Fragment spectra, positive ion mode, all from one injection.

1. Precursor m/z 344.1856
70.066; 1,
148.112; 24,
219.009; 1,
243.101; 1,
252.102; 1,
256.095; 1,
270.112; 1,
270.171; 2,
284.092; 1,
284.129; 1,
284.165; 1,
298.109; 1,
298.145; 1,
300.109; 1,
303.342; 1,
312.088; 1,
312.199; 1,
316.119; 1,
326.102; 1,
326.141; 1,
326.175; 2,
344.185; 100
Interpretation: Composition C20H26NO4+; not identified further. Elutes at 6.0 min.
Peak assignments: 70.066 C4H8N+; 148.112 C10H14N+; 270.112 C16H16NO3+ (C4H10O lost); 284.129 C17H18NO3+ (C3H8O lost); 298.145 C18H20NO3+ (C2H6O lost); 326.175 C20H24NO3+ (H2O lost); 344.185 C20H26NO4+ (precursor)

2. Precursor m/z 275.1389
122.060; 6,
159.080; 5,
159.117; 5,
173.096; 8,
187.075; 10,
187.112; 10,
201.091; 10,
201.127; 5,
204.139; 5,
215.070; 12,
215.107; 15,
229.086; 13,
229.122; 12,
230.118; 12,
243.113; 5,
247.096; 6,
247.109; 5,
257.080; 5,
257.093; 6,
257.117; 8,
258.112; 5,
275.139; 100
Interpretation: Tentative composition C15H19N2O3+. Elutes at 6.1 min.
Peak assignments: 122.060 C7H8NO+; 159.080 C11H11O+; 159.117 C12H15+; 173.096 C12H13O+; 187.075 C12H11O2+ (C3H8N2O lost); 187.112 C13H15O+ (C2H4N2O2 lost); 201.091 C13H13O2+ (C2H6N2O lost); 201.127 C14H17O+ (CH2N2O2 lost); 204.139 C13H18NO+ (C2HNO2 lost); 215.070 C13H11O3+ (C2H8N2 lost); 215.107 C14H15O2+ (CH4N2O lost); 229.086 C14H13O3+ (CH6N2 lost); 230.118 C14H16NO2+ (CH3NO lost); 243.113 C14H15N2O2+ (CH4O lost); 247.109 C13H15N2O3+ (C2H4 lost); 258.112 C15H16NO3+ (NH3 lost); 275.139 C15H19N2O3+ (precursor)

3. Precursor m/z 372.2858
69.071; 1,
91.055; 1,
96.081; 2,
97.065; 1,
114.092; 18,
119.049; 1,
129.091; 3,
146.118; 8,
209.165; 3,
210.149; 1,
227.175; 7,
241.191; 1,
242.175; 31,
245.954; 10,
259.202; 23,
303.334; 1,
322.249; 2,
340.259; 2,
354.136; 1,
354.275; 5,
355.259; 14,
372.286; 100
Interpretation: C19H38N3O4+; most likely C19H37N3O4 as [M+H]+. No structure assigned. Elutes at 6.0 min.
Chance of each structure for C19H37N3O4 [M+H]+: COC(=O)CCCCCNC(=O)CCCCCNC(=O)CCCCCN (in silico): 0.21; none of these: 0.79
Peak assignments: 96.081 C6H10N+; 114.092 C6H12NO+; 129.091 C7H13O2+; 146.118 C7H16NO2+; 209.165 C12H21N2O+; 227.175 C12H23N2O2+; 241.191 C13H25N2O2+; 242.175 C13H24NO3+; 259.202 C13H27N2O3+; 322.249 C18H32N3O2+ (CH6O2 lost); 355.259 C19H35N2O4+ (NH3 lost); 372.286 C19H38N3O4+ (precursor)

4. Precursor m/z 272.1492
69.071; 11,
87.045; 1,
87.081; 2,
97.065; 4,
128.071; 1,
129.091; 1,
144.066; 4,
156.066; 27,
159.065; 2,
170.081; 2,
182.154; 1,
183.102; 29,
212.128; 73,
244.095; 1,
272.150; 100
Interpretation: Tentative composition C13H22NO5+. Class: Carboxylic acids and derivatives. Elutes at 6.1 min.
Peak assignments: 69.071 C5H9+; 97.065 C6H9O+; 144.066 C6H10NO3+; 156.066 C7H10NO3+; 183.102 C10H15O3+ (C3H7NO2 lost); 212.128 C11H18NO3+ (C2H4O2 lost); 272.150 C13H22NO5+ (precursor)

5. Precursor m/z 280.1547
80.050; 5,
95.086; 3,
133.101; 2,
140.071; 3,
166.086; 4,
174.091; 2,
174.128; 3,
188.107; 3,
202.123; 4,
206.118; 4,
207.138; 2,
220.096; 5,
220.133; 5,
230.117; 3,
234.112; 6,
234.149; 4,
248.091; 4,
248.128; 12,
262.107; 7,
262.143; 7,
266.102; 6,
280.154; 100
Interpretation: Composition C15H22NO4+; not identified further. Elutes at 6.0 min.
Peak assignments: 80.050 C5H6N+; 95.086 C7H11+; 133.101 C10H13+; 140.071 C7H10NO2+; 166.086 C9H12NO2+; 174.091 C11H12NO+; 174.128 C12H16N+; 188.107 C12H14NO+ (C3H8O3 lost); 202.123 C13H16NO+ (C2H6O3 lost); 206.118 C12H16NO2+ (C3H6O2 lost); 207.138 C13H19O2+ (C2H3NO2 lost); 220.096 C12H14NO3+ (C3H8O lost); 220.133 C13H18NO2+ (C2H4O2 lost); 230.117 C14H16NO2+ (CH6O2 lost); 234.112 C13H16NO3+ (C2H6O lost); 234.149 C14H20NO2+ (CH2O2 lost); 248.128 C14H18NO3+ (CH4O lost); 280.154 C15H22NO4+ (precursor)

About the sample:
Listed for the study as a whole: Synechococcus, environmental samples
Mass spectrometer: Orbitrap QExactive HF
Preparation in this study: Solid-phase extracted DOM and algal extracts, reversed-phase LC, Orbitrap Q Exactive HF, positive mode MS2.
Sample metadata: material: mixture of algal extract and marine DOM
Project: DOM Interlab-LCMS 2021 - lab15
